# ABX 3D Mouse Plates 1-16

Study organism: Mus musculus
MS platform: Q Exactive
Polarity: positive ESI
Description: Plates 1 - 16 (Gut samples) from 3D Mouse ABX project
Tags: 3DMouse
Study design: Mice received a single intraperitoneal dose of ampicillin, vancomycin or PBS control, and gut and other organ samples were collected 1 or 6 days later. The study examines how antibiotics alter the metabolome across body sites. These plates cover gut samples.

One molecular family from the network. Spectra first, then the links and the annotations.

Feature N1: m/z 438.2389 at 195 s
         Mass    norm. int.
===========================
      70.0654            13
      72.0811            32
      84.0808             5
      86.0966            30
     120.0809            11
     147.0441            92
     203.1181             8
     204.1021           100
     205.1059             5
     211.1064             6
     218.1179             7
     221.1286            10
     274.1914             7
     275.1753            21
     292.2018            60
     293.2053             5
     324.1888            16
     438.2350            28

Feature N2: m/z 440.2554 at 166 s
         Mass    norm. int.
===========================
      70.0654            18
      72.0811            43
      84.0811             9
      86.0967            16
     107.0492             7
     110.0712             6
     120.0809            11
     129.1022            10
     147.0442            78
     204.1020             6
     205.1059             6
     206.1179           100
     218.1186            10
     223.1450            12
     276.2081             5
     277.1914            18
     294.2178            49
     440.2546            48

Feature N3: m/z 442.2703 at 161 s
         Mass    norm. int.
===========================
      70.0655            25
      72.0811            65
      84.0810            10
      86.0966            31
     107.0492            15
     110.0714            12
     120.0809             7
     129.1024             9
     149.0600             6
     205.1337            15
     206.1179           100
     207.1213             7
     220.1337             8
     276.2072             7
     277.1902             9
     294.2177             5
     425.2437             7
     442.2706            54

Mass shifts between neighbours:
N2 - N1: 2.0165 (+H2)
N3 - N2: 2.0149 (+H2)

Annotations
N1: Main product ions: 292.2018 C16H26N3O2+, 204.1021 C12H14NO2+, 147.0441 C9H7O2+. C25H31N3O4, [M+H]+: Dicoumaroyl Spermidine or an isomer (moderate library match). O=C(C=Cc1ccc(O)cc1)NCCCCNCCCNC(=O)C=Cc1ccc(O)cc1. Class: Benzene and substituted derivatives.
N2: Assigned ions: 294.2178 C16H28N3O2+, 206.1179 C12H16NO2+, 147.0442 C9H7O2+, 72.0811 C4H10N+. Ion C25H34N3O4+, likely [M+H]+ of C25H33N3O4; structure open.
N3: Ion C25H36N3O4+, likely [M+H]+ of C25H35N3O4; structure open. Class: Phenols.
